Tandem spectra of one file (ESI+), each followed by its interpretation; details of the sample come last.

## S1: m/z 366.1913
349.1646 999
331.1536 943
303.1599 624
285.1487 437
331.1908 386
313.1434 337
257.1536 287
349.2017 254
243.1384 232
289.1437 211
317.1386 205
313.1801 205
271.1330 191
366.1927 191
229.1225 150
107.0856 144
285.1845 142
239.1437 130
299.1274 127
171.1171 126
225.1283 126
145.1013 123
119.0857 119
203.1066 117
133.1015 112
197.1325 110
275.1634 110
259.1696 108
Likely formula C19H24O6 ([M+NH4]+, ion C19H28NO6+). Confidence 0.98. It comes off at 7.2 min.
Peak formulas, by exact mass: 366.1927 precursor | 349.1646 C19H25O6+ (loss of NH3) | 331.1536 C19H23O5+ (loss of H2O + NH3) | 317.1386 C18H21O5+ (loss of CH7NO) | 313.1434 C19H21O4+ (loss of 2 H2O + NH3) | 303.1599 C18H23O4+ (loss of CH5NO2) | 299.1274 C18H19O4+ (loss of CH9NO2) | 289.1437 C17H21O4+ (loss of C2H7NO2) | 285.1487 C18H21O3+ (loss of CH7NO3) | 271.1330 C17H19O3+ (loss of C2H9NO3) | 259.1696 C17H23O2+ | 257.1536 C17H21O2+ | 243.1384 C16H19O2+ | 239.1437 C17H19O+ | 229.1225 C15H17O2+ | 225.1283 C16H17O+ | 203.1066 C13H15O2+ | 197.1325 C15H17+ | 171.1171 C13H15+ | 145.1013 C11H13+ | 133.1015 C10H13+ | 119.0857 C9H11+ | 107.0856 C8H11+

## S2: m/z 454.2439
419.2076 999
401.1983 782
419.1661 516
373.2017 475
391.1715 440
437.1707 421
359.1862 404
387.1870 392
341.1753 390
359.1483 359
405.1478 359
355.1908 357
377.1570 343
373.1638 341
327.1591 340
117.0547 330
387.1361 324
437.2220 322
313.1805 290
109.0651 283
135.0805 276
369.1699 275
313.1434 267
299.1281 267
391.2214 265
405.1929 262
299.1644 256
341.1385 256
The ion is C23H36NO8+. Confidence 1.00. It comes off at 7.2 min.
Peak formulas, by exact mass: 419.2076 C23H31O7+ (loss of H2O + NH3) | 373.2017 C22H29O5+ (loss of CH7NO3) | 373.1638 C21H25O6+ (loss of C2H11NO2) | 369.1699 C22H25O5+ (loss of CH11NO3) | 359.1862 C21H27O5+ (loss of C2H9NO3) | 359.1483 C20H23O6+ (loss of C3H13NO2) | 355.1908 C22H27O4+ (loss of CH9NO4) | 341.1753 C21H25O4+ | 341.1385 C20H21O5+ | 327.1591 C20H23O4+ | 313.1805 C20H25O3+ | 135.0805 C9H11O+ | 117.0547 C5H9O3+ | 109.0651 C7H9O+

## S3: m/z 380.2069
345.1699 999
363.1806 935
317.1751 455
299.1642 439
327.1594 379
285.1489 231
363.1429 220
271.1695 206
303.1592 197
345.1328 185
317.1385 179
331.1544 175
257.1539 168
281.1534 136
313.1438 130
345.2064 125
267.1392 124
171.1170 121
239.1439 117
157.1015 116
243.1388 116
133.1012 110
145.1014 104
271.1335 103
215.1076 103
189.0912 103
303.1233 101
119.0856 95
Likely formula C20H26O6 ([M+NH4]+, ion C20H30NO6+). Confidence 0.98. It comes off at 7.2 min.
Peak formulas, by exact mass: 363.1806 C20H27O6+ (loss of NH3) | 345.1699 C20H25O5+ (loss of H2O + NH3) | 331.1544 C19H23O5+ (loss of CH7NO) | 327.1594 C20H23O4+ (loss of 2 H2O + NH3) | 317.1751 C19H25O4+ (loss of CH5NO2) | 317.1385 C18H21O5+ (loss of C2H9NO) | 313.1438 C19H21O4+ (loss of CH9NO2) | 303.1592 C18H23O4+ (loss of C2H7NO2) | 303.1233 C17H19O5+ (loss of C3H11NO) | 299.1642 C19H23O3+ (loss of CH7NO3) | 285.1489 C18H21O3+ (loss of C2H9NO3) | 281.1534 C19H21O2+ (loss of CH9NO4) | 271.1695 C18H23O2+ | 271.1335 C17H19O3+ | 267.1392 C18H19O2+ | 257.1539 C17H21O2+ | 243.1388 C16H19O2+ | 239.1439 C17H19O+ | 215.1076 C14H15O2+ | 189.0912 C12H13O2+ | 171.1170 C13H15+ | 157.1015 C12H13+ | 145.1014 C11H13+ | 133.1012 C10H13+ | 119.0856 C9H11+

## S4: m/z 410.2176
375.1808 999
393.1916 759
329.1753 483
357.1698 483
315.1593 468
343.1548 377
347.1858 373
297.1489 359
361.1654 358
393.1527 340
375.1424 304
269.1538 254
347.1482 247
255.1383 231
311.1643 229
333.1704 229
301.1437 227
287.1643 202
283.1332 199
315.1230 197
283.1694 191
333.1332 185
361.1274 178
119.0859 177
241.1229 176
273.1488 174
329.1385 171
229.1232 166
Likely formula C21H28O7 ([M+NH4]+, ion C21H32NO7+). Confidence 0.97. It comes off at 7.2 min.
Peak formulas, by exact mass: 393.1916 C21H29O7+ (loss of NH3) | 375.1808 C21H27O6+ (loss of H2O + NH3) | 361.1654 C20H25O6+ (loss of CH7NO) | 357.1698 C21H25O5+ (loss of 2 H2O + NH3) | 347.1858 C20H27O5+ (loss of CH5NO2) | 343.1548 C20H23O5+ (loss of CH9NO2) | 333.1704 C19H25O5+ (loss of C2H7NO2) | 333.1332 C18H21O6+ (loss of C3H11NO) | 329.1753 C20H25O4+ (loss of CH7NO3) | 329.1385 C19H21O5+ (loss of C2H11NO2) | 315.1593 C19H23O4+ (loss of C2H9NO3) | 315.1230 C18H19O5+ (loss of C3H13NO2) | 311.1643 C20H23O3+ (loss of CH9NO4) | 301.1437 C18H21O4+ | 297.1489 C19H21O3+ | 287.1643 C18H23O3+ | 283.1694 C19H23O2+ | 283.1332 C18H19O3+ | 273.1488 C17H21O3+ | 269.1538 C18H21O2+ | 229.1232 C15H17O2+ | 119.0859 C9H11+

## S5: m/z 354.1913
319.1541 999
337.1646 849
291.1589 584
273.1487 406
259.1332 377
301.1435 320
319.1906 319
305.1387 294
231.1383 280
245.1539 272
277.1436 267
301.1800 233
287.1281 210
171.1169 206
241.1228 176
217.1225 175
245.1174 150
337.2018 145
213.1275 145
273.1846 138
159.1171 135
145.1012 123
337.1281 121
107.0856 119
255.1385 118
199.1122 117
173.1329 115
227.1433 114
Likely formula C18H24O6 ([M+NH4]+, ion C18H28NO6+). Confidence 0.97. It comes off at 7.3 min.
Peak formulas, by exact mass: 337.1646 C18H25O6+ (loss of NH3) | 319.1541 C18H23O5+ (loss of H2O + NH3) | 305.1387 C17H21O5+ (loss of CH7NO) | 301.1435 C18H21O4+ (loss of 2 H2O + NH3) | 291.1589 C17H23O4+ (loss of CH5NO2) | 287.1281 C17H19O4+ (loss of CH9NO2) | 277.1436 C16H21O4+ (loss of C2H7NO2) | 273.1487 C17H21O3+ (loss of CH7NO3) | 259.1332 C16H19O3+ (loss of C2H9NO3) | 255.1385 C17H19O2+ (loss of CH9NO4) | 245.1539 C16H21O2+ | 245.1174 C15H17O3+ | 241.1228 C16H17O2+ | 231.1383 C15H19O2+ | 227.1433 C16H19O+ | 217.1225 C14H17O2+ | 213.1275 C15H17O+ | 173.1329 C13H17+ | 171.1169 C13H15+ | 159.1171 C12H15+ | 145.1012 C11H13+ | 107.0856 C8H11+

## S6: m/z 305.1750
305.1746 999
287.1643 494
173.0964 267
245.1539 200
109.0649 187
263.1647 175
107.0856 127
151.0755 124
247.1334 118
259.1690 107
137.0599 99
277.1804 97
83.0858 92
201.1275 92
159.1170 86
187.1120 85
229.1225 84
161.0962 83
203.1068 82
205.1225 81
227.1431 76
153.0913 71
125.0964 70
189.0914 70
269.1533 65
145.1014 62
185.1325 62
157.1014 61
The ion is C18H25O4+. Confidence 1.00. It comes off at 7.3 min.
Peak formulas, by exact mass: 305.1746 precursor | 287.1643 C18H23O3+ (loss of H2O) | 277.1804 C17H25O3+ (loss of CO) | 269.1533 C18H21O2+ (loss of 2 H2O) | 263.1647 C16H23O3+ (loss of C2H2O) | 259.1690 C17H23O2+ (loss of CH2O2) | 247.1334 C15H19O3+ (loss of C3H6O) | 245.1539 C16H21O2+ (loss of C2H4O2) | 229.1225 C15H17O2+ (loss of C3H8O2) | 227.1431 C16H19O+ (loss of C2H6O3) | 205.1225 C13H17O2+ | 203.1068 C13H15O2+ | 201.1275 C14H17O+ | 189.0914 C12H13O2+ | 187.1120 C13H15O+ | 185.1325 C14H17+ | 173.0964 C12H13O+ | 161.0962 C11H13O+ | 159.1170 C12H15+ | 157.1014 C12H13+ | 153.0913 C9H13O2+ | 151.0755 C9H11O2+ | 145.1014 C11H13+ | 137.0599 C8H9O2+ | 125.0964 C8H13O+ | 109.0649 C7H9O+ | 107.0856 C8H11+ | 83.0858 C6H11+

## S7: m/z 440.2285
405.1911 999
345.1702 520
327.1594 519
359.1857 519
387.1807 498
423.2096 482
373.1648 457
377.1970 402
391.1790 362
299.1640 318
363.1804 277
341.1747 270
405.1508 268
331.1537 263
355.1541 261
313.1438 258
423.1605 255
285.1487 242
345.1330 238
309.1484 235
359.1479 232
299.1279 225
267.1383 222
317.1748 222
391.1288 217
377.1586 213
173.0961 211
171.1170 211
Likely formula C22H30O8 ([M+NH4]+, ion C22H34NO8+). Confidence 0.98. It comes off at 7.3 min.
Peak formulas, by exact mass: 405.1911 C22H29O7+ (loss of H2O + NH3) | 387.1807 C22H27O6+ (loss of 2 H2O + NH3) | 377.1970 C21H29O6+ (loss of CH5NO2) | 373.1648 C21H25O6+ (loss of CH9NO2) | 363.1804 C20H27O6+ (loss of C2H7NO2) | 359.1857 C21H27O5+ (loss of CH7NO3) | 355.1541 C21H23O5+ (loss of CH11NO3) | 345.1702 C20H25O5+ (loss of C2H9NO3) | 345.1330 C19H21O6+ (loss of C3H13NO2) | 341.1747 C21H25O4+ (loss of CH9NO4) | 331.1537 C19H23O5+ | 327.1594 C20H23O4+ | 317.1748 C19H25O4+ | 313.1438 C19H21O4+ | 309.1484 C20H21O3+ | 299.1640 C19H23O3+ | 173.0961 C12H13O+ | 171.1170 C13H15+

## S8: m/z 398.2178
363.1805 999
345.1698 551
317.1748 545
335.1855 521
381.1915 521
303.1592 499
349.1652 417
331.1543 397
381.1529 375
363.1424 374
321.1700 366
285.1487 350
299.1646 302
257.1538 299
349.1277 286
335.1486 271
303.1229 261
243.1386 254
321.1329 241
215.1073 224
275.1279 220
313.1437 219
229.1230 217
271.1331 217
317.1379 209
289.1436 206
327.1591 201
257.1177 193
Likely formula C20H28O7 ([M+NH4]+, ion C20H32NO7+). Confidence 0.98. It comes off at 7.3 min.
Peak formulas, by exact mass: 381.1915 C20H29O7+ (loss of NH3) | 363.1805 C20H27O6+ (loss of H2O + NH3) | 349.1652 C19H25O6+ (loss of CH7NO) | 345.1698 C20H25O5+ (loss of 2 H2O + NH3) | 335.1855 C19H27O5+ (loss of CH5NO2) | 335.1486 C18H23O6+ (loss of C2H9NO) | 331.1543 C19H23O5+ (loss of CH9NO2) | 327.1591 C20H23O4+ (loss of H9NO3) | 321.1700 C18H25O5+ (loss of C2H7NO2) | 321.1329 C17H21O6+ (loss of C3H11NO) | 317.1748 C19H25O4+ (loss of CH7NO3) | 317.1379 C18H21O5+ (loss of C2H11NO2) | 313.1437 C19H21O4+ (loss of CH11NO3) | 303.1592 C18H23O4+ (loss of C2H9NO3) | 303.1229 C17H19O5+ (loss of C3H13NO2) | 299.1646 C19H23O3+ (loss of CH9NO4) | 289.1436 C17H21O4+ | 285.1487 C18H21O3+ | 271.1331 C17H19O3+ | 257.1538 C17H21O2+ | 215.1073 C14H15O2+

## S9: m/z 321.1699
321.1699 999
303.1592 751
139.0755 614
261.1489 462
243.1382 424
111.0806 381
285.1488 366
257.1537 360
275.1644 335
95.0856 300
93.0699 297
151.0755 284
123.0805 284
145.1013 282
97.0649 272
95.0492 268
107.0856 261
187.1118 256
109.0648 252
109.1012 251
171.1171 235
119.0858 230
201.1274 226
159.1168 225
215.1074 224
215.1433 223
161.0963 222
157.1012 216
The ion is C18H25O5+. Confidence 1.00. It comes off at 7.3 min.
Peak formulas, by exact mass: 321.1699 precursor | 303.1592 C18H23O4+ (loss of H2O) | 285.1488 C18H21O3+ (loss of 2 H2O) | 275.1644 C17H23O3+ (loss of CH2O2) | 261.1489 C16H21O3+ (loss of C2H4O2) | 257.1537 C17H21O2+ (loss of CH2O2 + H2O) | 243.1382 C16H19O2+ (loss of C2H6O3) | 215.1433 C15H19O+ | 215.1074 C14H15O2+ | 201.1274 C14H17O+ | 187.1118 C13H15O+ | 171.1171 C13H15+ | 161.0963 C11H13O+ | 159.1168 C12H15+ | 157.1012 C12H13+ | 151.0755 C9H11O2+ | 145.1013 C11H13+ | 139.0755 C8H11O2+ | 123.0805 C8H11O+ | 119.0858 C9H11+ | 111.0806 C7H11O+ | 109.1012 C8H13+ | 109.0648 C7H9O+ | 107.0856 C8H11+ | 97.0649 C6H9O+ | 95.0856 C7H11+ | 95.0492 C6H7O+ | 93.0699 C7H9+

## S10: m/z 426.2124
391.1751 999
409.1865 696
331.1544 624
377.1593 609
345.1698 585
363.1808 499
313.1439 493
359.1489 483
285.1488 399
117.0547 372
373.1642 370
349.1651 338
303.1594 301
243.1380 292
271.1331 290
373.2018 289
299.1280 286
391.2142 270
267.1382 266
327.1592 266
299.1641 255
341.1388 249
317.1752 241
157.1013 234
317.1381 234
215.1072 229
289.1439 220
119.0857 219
Likely formula C21H28O8 ([M+NH4]+, ion C21H32NO8+). Confidence 0.99. It comes off at 7.3 min.
Peak formulas, by exact mass: 409.1865 C21H29O8+ (loss of NH3) | 391.1751 C21H27O7+ (loss of H2O + NH3) | 377.1593 C20H25O7+ (loss of CH7NO) | 373.1642 C21H25O6+ (loss of 2 H2O + NH3) | 363.1808 C20H27O6+ (loss of CH5NO2) | 359.1489 C20H23O6+ (loss of CH9NO2) | 349.1651 C19H25O6+ (loss of C2H7NO2) | 345.1698 C20H25O5+ (loss of CH7NO3) | 341.1388 C20H21O5+ (loss of CH11NO3) | 331.1544 C19H23O5+ (loss of C2H9NO3) | 327.1592 C20H23O4+ (loss of CH9NO4) | 317.1752 C19H25O4+ | 317.1381 C18H21O5+ | 313.1439 C19H21O4+ | 303.1594 C18H23O4+ | 299.1641 C19H23O3+ | 299.1280 C18H19O4+ | 289.1439 C17H21O4+ | 285.1488 C18H21O3+ | 267.1382 C18H19O2+ | 243.1380 C16H19O2+ | 215.1072 C14H15O2+ | 157.1013 C12H13+ | 119.0857 C9H11+ | 117.0547 C5H9O3+

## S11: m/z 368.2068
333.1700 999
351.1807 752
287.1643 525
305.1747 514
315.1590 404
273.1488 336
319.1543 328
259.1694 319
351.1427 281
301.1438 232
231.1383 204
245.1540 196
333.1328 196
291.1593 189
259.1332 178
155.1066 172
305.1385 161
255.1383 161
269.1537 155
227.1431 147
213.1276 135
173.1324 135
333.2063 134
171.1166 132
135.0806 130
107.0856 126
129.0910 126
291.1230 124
Likely formula C19H26O6 ([M+NH4]+, ion C19H30NO6+). Confidence 0.96. It comes off at 7.3 min.
Peak formulas, by exact mass: 351.1807 C19H27O6+ (loss of NH3) | 333.1700 C19H25O5+ (loss of H2O + NH3) | 319.1543 C18H23O5+ (loss of CH7NO) | 315.1590 C19H23O4+ (loss of 2 H2O + NH3) | 305.1747 C18H25O4+ (loss of CH5NO2) | 305.1385 C17H21O5+ (loss of C2H9NO) | 301.1438 C18H21O4+ (loss of CH9NO2) | 291.1593 C17H23O4+ (loss of C2H7NO2) | 291.1230 C16H19O5+ (loss of C3H11NO) | 287.1643 C18H23O3+ (loss of CH7NO3) | 273.1488 C17H21O3+ (loss of C2H9NO3) | 269.1537 C18H21O2+ (loss of CH9NO4) | 259.1694 C17H23O2+ | 259.1332 C16H19O3+ | 255.1383 C17H19O2+ | 245.1540 C16H21O2+ | 231.1383 C15H19O2+ | 227.1431 C16H19O+ | 173.1324 C13H17+ | 171.1166 C13H15+ | 155.1066 C9H15O2+ | 135.0806 C9H11O+ | 129.0910 C7H13O2+ | 107.0856 C8H11+

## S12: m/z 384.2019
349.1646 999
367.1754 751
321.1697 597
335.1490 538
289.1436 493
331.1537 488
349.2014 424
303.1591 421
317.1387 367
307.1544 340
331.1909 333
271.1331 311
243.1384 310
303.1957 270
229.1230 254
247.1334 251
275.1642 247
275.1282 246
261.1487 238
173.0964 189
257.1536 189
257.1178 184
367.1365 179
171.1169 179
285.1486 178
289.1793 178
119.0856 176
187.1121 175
Likely formula C19H26O7 ([M+NH4]+, ion C19H30NO7+). Confidence 0.98. It comes off at 7.3 min.
Peak formulas, by exact mass: 367.1754 C19H27O7+ (loss of NH3) | 349.1646 C19H25O6+ (loss of H2O + NH3) | 335.1490 C18H23O6+ (loss of CH7NO) | 331.1537 C19H23O5+ (loss of 2 H2O + NH3) | 321.1697 C18H25O5+ (loss of CH5NO2) | 317.1387 C18H21O5+ (loss of CH9NO2) | 307.1544 C17H23O5+ (loss of C2H7NO2) | 303.1591 C18H23O4+ (loss of CH7NO3) | 289.1793 C18H25O3+ (loss of CH5NO4) | 289.1436 C17H21O4+ (loss of C2H9NO3) | 285.1486 C18H21O3+ (loss of CH9NO4) | 275.1642 C17H23O3+ | 275.1282 C16H19O4+ | 271.1331 C17H19O3+ | 261.1487 C16H21O3+ | 257.1536 C17H21O2+ | 257.1178 C16H17O3+ | 247.1334 C15H19O3+ | 243.1384 C16H19O2+ | 187.1121 C13H15O+ | 173.0964 C12H13O+ | 171.1169 C13H15+ | 119.0856 C9H11+

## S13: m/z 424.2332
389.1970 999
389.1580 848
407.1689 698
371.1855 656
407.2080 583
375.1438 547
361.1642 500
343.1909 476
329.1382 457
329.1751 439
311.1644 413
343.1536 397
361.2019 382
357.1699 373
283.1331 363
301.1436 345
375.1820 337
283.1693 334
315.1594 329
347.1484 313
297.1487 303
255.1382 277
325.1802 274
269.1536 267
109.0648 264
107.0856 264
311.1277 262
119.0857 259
Likely formula C22H30O7 ([M+NH4]+, ion C22H34NO7+). Confidence 0.96. It comes off at 7.3 min.
Peak formulas, by exact mass: 407.2080 C22H31O7+ (loss of NH3) | 389.1970 C22H29O6+ (loss of H2O + NH3) | 371.1855 C22H27O5+ (loss of 2 H2O + NH3) | 361.2019 C21H29O5+ (loss of CH5NO2) | 361.1642 C20H25O6+ (loss of C2H9NO) | 357.1699 C21H25O5+ (loss of CH9NO2) | 347.1484 C19H23O6+ (loss of C3H11NO) | 343.1909 C21H27O4+ (loss of CH7NO3) | 343.1536 C20H23O5+ (loss of C2H11NO2) | 329.1751 C20H25O4+ (loss of C2H9NO3) | 329.1382 C19H21O5+ (loss of C3H13NO2) | 325.1802 C21H25O3+ (loss of CH9NO4) | 315.1594 C19H23O4+ | 311.1644 C20H23O3+ | 311.1277 C19H19O4+ | 297.1487 C19H21O3+ | 283.1693 C19H23O2+ | 119.0857 C9H11+ | 109.0648 C7H9O+ | 107.0856 C8H11+

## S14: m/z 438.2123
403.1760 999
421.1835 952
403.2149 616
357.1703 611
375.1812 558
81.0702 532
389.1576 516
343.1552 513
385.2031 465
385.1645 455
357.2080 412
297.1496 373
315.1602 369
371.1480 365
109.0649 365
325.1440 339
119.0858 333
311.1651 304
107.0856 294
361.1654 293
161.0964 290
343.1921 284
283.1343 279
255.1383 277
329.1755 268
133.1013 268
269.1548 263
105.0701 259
Likely formula C22H28O8 ([M+NH4]+, ion C22H32NO8+). Confidence 0.95. It comes off at 7.3 min.
Peak formulas, by exact mass: 403.1760 C22H27O7+ (loss of H2O + NH3) | 385.1645 C22H25O6+ (loss of 2 H2O + NH3) | 375.1812 C21H27O6+ (loss of CH5NO2) | 361.1654 C20H25O6+ (loss of C2H7NO2) | 357.1703 C21H25O5+ (loss of CH7NO3) | 343.1552 C20H23O5+ (loss of C2H9NO3) | 329.1755 C20H25O4+ | 325.1440 C20H21O4+ | 315.1602 C19H23O4+ | 311.1651 C20H23O3+ | 297.1496 C19H21O3+ | 269.1548 C18H21O2+ | 255.1383 C17H19O2+ | 161.0964 C11H13O+ | 133.1013 C10H13+ | 119.0858 C9H11+ | 109.0649 C7H9O+ | 107.0856 C8H11+ | 105.0701 C8H9+ | 81.0702 C6H9+

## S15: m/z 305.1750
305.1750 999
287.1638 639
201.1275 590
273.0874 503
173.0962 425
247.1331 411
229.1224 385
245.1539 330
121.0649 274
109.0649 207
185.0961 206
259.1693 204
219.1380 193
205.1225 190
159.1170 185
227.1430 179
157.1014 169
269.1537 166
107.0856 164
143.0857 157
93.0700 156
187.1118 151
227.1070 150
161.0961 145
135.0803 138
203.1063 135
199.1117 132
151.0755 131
The ion is C18H25O4+. Confidence 1.00. It comes off at 7.4 min.
Peak formulas, by exact mass: 305.1750 precursor | 287.1638 C18H23O3+ (loss of H2O) | 269.1537 C18H21O2+ (loss of 2 H2O) | 259.1693 C17H23O2+ (loss of CH2O2) | 247.1331 C15H19O3+ (loss of C3H6O) | 245.1539 C16H21O2+ (loss of C2H4O2) | 229.1224 C15H17O2+ (loss of C3H8O2) | 227.1430 C16H19O+ (loss of C2H6O3) | 227.1070 C15H15O2+ (loss of C3H10O2) | 219.1380 C14H19O2+ (loss of C4H6O2) | 205.1225 C13H17O2+ | 203.1063 C13H15O2+ | 201.1275 C14H17O+ | 199.1117 C14H15O+ | 187.1118 C13H15O+ | 185.0961 C13H13O+ | 173.0962 C12H13O+ | 161.0961 C11H13O+ | 159.1170 C12H15+ | 157.1014 C12H13+ | 151.0755 C9H11O2+ | 143.0857 C11H11+ | 135.0803 C9H11O+ | 121.0649 C8H9O+ | 109.0649 C7H9O+ | 107.0856 C8H11+ | 93.0700 C7H9+

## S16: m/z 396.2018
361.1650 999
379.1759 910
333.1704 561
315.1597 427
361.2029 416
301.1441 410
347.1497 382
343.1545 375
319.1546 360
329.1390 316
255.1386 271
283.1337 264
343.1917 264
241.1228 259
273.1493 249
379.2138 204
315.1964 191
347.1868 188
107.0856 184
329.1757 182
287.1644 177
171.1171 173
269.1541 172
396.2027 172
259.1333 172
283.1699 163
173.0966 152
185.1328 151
Likely formula C20H26O7 ([M+NH4]+, ion C20H30NO7+). Confidence 0.99. It comes off at 7.4 min.
Peak formulas, by exact mass: 396.2027 precursor | 379.1759 C20H27O7+ (loss of NH3) | 361.1650 C20H25O6+ (loss of H2O + NH3) | 347.1497 C19H23O6+ (loss of CH7NO) | 343.1545 C20H23O5+ (loss of 2 H2O + NH3) | 333.1704 C19H25O5+ (loss of CH5NO2) | 329.1390 C19H21O5+ (loss of CH9NO2) | 319.1546 C18H23O5+ (loss of C2H7NO2) | 315.1597 C19H23O4+ (loss of CH7NO3) | 301.1441 C18H21O4+ (loss of C2H9NO3) | 287.1644 C18H23O3+ | 283.1699 C19H23O2+ | 283.1337 C18H19O3+ | 273.1493 C17H21O3+ | 269.1541 C18H21O2+ | 259.1333 C16H19O3+ | 255.1386 C17H19O2+ | 185.1328 C14H17+ | 173.0966 C12H13O+ | 171.1171 C13H15+ | 107.0856 C8H11+

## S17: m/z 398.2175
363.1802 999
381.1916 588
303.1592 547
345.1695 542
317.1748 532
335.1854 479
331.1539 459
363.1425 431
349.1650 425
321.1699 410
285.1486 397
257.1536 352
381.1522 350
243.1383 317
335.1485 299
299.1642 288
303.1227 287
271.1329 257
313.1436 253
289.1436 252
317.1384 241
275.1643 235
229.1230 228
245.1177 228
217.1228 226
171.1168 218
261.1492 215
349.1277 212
Likely formula C20H28O7 ([M+NH4]+, ion C20H32NO7+). Confidence 0.98. It comes off at 7.4 min.
Peak formulas, by exact mass: 381.1916 C20H29O7+ (loss of NH3) | 363.1802 C20H27O6+ (loss of H2O + NH3) | 349.1650 C19H25O6+ (loss of CH7NO) | 345.1695 C20H25O5+ (loss of 2 H2O + NH3) | 335.1854 C19H27O5+ (loss of CH5NO2) | 335.1485 C18H23O6+ (loss of C2H9NO) | 331.1539 C19H23O5+ (loss of CH9NO2) | 321.1699 C18H25O5+ (loss of C2H7NO2) | 317.1748 C19H25O4+ (loss of CH7NO3) | 317.1384 C18H21O5+ (loss of C2H11NO2) | 313.1436 C19H21O4+ (loss of CH11NO3) | 303.1592 C18H23O4+ (loss of C2H9NO3) | 303.1227 C17H19O5+ (loss of C3H13NO2) | 299.1642 C19H23O3+ (loss of CH9NO4) | 289.1436 C17H21O4+ | 285.1486 C18H21O3+ | 275.1643 C17H23O3+ | 271.1329 C17H19O3+ | 261.1492 C16H21O3+ | 257.1536 C17H21O2+ | 217.1228 C14H17O2+ | 171.1168 C13H15+

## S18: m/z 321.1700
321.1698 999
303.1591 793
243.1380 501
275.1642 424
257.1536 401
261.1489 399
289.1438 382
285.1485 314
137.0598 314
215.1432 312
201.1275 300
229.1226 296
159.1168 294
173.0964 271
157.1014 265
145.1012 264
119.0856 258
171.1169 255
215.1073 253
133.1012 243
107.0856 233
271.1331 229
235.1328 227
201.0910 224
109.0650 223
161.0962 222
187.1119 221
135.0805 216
The ion is C18H25O5+. Confidence 1.00. It comes off at 7.4 min.
Peak formulas, by exact mass: 321.1698 precursor | 303.1591 C18H23O4+ (loss of H2O) | 289.1438 C17H21O4+ (loss of CH4O) | 285.1485 C18H21O3+ (loss of 2 H2O) | 275.1642 C17H23O3+ (loss of CH2O2) | 271.1331 C17H19O3+ (loss of CH6O2) | 261.1489 C16H21O3+ (loss of C2H4O2) | 257.1536 C17H21O2+ (loss of CH2O2 + H2O) | 243.1380 C16H19O2+ (loss of C2H6O3) | 235.1328 C14H19O3+ (loss of C4H6O2) | 229.1226 C15H17O2+ (loss of C3H8O3) | 215.1432 C15H19O+ | 215.1073 C14H15O2+ | 201.1275 C14H17O+ | 201.0910 C13H13O2+ | 187.1119 C13H15O+ | 173.0964 C12H13O+ | 171.1169 C13H15+ | 161.0962 C11H13O+ | 159.1168 C12H15+ | 157.1014 C12H13+ | 145.1012 C11H13+ | 137.0598 C8H9O2+ | 135.0805 C9H11O+ | 133.1012 C10H13+ | 119.0856 C9H11+ | 109.0650 C7H9O+ | 107.0856 C8H11+

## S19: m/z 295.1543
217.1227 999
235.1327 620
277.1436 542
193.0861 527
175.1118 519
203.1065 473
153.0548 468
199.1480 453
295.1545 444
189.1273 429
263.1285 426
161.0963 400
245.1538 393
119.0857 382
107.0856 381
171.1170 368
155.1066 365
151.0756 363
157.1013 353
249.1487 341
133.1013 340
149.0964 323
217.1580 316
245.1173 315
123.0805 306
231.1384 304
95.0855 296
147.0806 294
The ion is C16H23O5+. Confidence 1.00. It comes off at 7.4 min.
Peak formulas, by exact mass: 295.1545 precursor | 277.1436 C16H21O4+ (loss of H2O) | 263.1285 C15H19O4+ (loss of CH4O) | 249.1487 C15H21O3+ (loss of CH2O2) | 245.1173 C15H17O3+ (loss of CH6O2) | 235.1327 C14H19O3+ (loss of C2H4O2) | 231.1384 C15H19O2+ (loss of CH2O2 + H2O) | 217.1580 C15H21O+ (loss of CH2O4) | 217.1227 C14H17O2+ (loss of C2H6O3) | 203.1065 C13H15O2+ (loss of C3H8O3) | 199.1480 C15H19+ (loss of CH4O5) | 193.0861 C11H13O3+ | 189.1273 C13H17O+ | 175.1118 C12H15O+ | 171.1170 C13H15+ | 161.0963 C11H13O+ | 157.1013 C12H13+ | 155.1066 C9H15O2+ | 153.0548 C8H9O3+ | 151.0756 C9H11O2+ | 149.0964 C10H13O+ | 147.0806 C10H11O+ | 133.1013 C10H13+ | 123.0805 C8H11O+ | 119.0857 C9H11+ | 107.0856 C8H11+ | 95.0855 C7H11+

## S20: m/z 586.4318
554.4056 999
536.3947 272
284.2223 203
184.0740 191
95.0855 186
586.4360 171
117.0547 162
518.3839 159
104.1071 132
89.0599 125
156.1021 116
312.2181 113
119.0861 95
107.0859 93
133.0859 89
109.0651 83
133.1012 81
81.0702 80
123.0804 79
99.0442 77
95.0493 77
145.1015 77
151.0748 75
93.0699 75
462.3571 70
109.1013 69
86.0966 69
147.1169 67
Likely formula C32H59NO8 ([M+H]+, ion C32H60NO8+). Confidence 0.97. It comes off at 7.4 min.
Peak formulas, by exact mass: 586.4360 precursor | 554.4056 C31H56NO7+ (loss of CH4O) | 536.3947 C31H54NO6+ (loss of CH6O2) | 518.3839 C31H52NO5+ (loss of CH8O3) | 312.2181 C17H30NO4+ | 284.2223 C16H30NO3+ | 184.0740 C9H12O4+• | 156.1021 C8H14NO2+ | 151.0748 C9H11O2+ | 147.1169 C11H15+ | 145.1015 C11H13+ | 133.1012 C10H13+ | 123.0804 C8H11O+ | 119.0861 C9H11+ | 117.0547 C5H9O3+ | 109.1013 C8H13+ | 109.0651 C7H9O+ | 107.0859 C8H11+ | 104.1071 C5H14NO+ | 99.0442 C5H7O2+ | 95.0855 C7H11+ | 95.0493 C6H7O+ | 93.0699 C7H9+ | 86.0966 C5H12N+ | 81.0702 C6H9+

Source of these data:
Source given for the study: Ocean Environmental Samples
Acquired on: Q Exactive
Method: Q Exactive
Study: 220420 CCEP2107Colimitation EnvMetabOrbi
